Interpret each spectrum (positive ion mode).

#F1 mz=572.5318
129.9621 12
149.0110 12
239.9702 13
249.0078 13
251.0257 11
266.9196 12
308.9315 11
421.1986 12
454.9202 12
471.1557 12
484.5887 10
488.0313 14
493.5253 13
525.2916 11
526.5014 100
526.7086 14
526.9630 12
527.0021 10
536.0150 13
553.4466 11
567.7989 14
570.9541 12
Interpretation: Unknown. Retention 5.0 min.

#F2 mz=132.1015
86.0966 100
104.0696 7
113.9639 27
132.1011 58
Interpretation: Main product ions: 104.0696 C4H10NO2+, 86.0966 C5H12N+. C6H14NO2+; most likely C6H13NO2 as [M+H]+. No structure assigned. Retention 5.1 min.
Ranked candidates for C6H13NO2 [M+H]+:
Isoleucine, CCC(C)C(N)C(=O)O: 30%
Leucine, CC(C)CC(N)C(=O)O: 4%
other: 66%

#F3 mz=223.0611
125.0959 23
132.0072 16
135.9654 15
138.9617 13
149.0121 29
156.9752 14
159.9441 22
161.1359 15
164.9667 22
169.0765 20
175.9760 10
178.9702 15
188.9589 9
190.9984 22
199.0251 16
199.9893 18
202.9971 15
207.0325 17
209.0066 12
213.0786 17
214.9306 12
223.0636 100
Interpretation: Unknown. Retention 5.2 min.

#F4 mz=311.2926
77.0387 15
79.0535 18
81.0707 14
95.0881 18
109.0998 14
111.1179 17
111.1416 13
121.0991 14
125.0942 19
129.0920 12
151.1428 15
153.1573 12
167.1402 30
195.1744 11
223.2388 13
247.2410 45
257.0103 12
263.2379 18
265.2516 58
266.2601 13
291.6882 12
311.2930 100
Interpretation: Composition C20H39O2+; not identified further. Retention 5.3 min.

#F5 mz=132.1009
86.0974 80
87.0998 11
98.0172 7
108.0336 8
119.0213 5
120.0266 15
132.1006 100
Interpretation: C6H14NO2+; most likely C6H13NO2 as [M+H]+. No structure assigned. Retention 5.7 min.
Ranked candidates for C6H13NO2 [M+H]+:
Leucine, CC(C)CC(N)C(=O)O: 50%
Isoleucine, CCC(C)C(N)C(=O)O: 7%
other: 43%

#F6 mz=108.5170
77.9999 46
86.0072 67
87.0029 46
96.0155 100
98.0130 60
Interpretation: No confident match or formula. Retention 6.0 min.

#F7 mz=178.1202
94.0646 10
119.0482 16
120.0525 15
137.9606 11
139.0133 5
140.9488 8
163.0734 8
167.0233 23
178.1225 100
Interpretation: Unassigned. Retention 6.7 min.

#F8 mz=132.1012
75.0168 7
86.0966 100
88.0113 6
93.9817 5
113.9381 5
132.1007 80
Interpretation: C6H14NO2+; most likely C6H13NO2 as [M+H]+. No structure assigned. Retention 6.8 min.
Ranked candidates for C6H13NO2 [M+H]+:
Isoleucine, CCC(C)C(N)C(=O)O: 30%
Leucine, CC(C)CC(N)C(=O)O: 4%
other: 66%

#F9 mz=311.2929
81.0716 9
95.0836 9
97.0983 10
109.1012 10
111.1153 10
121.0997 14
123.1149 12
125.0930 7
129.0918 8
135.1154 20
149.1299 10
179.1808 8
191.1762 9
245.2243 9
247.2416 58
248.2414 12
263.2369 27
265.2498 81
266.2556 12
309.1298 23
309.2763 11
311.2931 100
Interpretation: C20H39O2+; most likely C20H38O2 as [M+H]+. No structure assigned. Retention 7.8 min.

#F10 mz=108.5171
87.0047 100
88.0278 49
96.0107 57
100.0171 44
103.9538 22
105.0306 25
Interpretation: Unknown. Retention 7.8 min.

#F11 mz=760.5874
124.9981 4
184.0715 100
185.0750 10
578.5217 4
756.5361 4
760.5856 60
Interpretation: Level 3: PC 34:1 | C42H82NO8P | [M+H]+. Sum composition; the individual chains are not resolved. Retention 8.0 min.

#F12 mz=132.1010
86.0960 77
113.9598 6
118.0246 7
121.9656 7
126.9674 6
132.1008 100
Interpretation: C6H14NO2+; most likely C6H13NO2 as [M+H]+. No structure assigned. Retention 8.5 min.
Ranked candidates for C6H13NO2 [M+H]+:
Leucine, CC(C)CC(N)C(=O)O: 28%
Isoleucine, CCC(C)C(N)C(=O)O: 7%
other: 65%

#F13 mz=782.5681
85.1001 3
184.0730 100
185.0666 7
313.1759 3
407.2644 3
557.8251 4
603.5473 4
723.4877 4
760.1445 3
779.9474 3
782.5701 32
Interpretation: Composition C42H82NNaO8P+; not identified further. Another ion of the same compound would help confirm this. Retention 8.5 min.

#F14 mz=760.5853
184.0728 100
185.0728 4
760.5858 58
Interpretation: Fragments are those of a phosphatidylcholine. Mass fits PC 34:1, C42H82NO8P, as [M+H]+. Sum composition; the individual chains are not resolved. Retention 8.5 min.

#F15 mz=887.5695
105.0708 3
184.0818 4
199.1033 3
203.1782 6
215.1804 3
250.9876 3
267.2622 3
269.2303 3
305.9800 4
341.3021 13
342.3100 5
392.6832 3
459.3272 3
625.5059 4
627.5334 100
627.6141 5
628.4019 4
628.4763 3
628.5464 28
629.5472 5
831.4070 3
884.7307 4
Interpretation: C47H84O13P+; most likely C47H83O13P as [M+H]+. No structure assigned. Retention 8.6 min.

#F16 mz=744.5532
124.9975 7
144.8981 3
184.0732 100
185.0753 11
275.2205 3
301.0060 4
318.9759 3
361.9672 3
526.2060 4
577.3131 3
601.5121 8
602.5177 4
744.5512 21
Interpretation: Composition C41H79NO8P+; not identified further. Retention 8.6 min.

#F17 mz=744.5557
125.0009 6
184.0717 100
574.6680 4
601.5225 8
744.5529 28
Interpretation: Composition C41H79NO8P+; not identified further. Retention 8.7 min.

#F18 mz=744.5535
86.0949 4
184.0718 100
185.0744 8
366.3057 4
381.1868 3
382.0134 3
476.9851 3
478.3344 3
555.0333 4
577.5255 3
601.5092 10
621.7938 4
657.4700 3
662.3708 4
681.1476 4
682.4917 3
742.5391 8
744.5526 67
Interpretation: Composition C41H79NO8P+; not identified further. Likely class: Glycerophospholipids. Retention 8.7 min.

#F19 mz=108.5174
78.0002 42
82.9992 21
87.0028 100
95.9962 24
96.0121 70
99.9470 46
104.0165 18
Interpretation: Unassigned. Retention 8.8 min.

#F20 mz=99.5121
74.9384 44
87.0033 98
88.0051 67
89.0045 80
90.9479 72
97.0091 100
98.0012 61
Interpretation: Not annotated. Retention 8.9 min.

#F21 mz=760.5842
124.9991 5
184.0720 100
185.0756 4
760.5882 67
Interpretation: Fragments: 184.0720 C5H15NO4P+, 124.9991 C2H6O4P+. PC 34:1, C42H82NO8P, [M+H]+; phosphatidylcholine by its class-specific fragments. Sum composition; the individual chains are not resolved. Retention 9.1 min.

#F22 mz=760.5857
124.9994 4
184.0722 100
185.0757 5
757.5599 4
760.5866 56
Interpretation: Fragments are those of a phosphatidylcholine. Mass fits PC 34:1, C42H82NO8P, as [M+H]+. Sum composition; the individual chains are not resolved. Retention 9.1 min.

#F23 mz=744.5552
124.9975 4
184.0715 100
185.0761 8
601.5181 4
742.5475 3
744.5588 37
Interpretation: Composition C41H79NO8P+; not identified further. Retention 9.2 min.

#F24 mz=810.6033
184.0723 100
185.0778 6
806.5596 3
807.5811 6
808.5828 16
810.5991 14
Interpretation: phosphatidylcholine; PC 38:4; C46H84NO8P; [M+H]+. Only the total of carbons and double bonds is known. Retention 9.3 min.

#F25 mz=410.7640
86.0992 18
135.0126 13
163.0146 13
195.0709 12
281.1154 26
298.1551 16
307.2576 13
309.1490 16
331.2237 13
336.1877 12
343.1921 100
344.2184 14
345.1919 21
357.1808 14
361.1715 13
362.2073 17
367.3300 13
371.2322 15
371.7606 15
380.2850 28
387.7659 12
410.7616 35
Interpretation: Unassigned. Retention 9.3 min.

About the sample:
Mass spectrometer: maXis
Run type: blank
Data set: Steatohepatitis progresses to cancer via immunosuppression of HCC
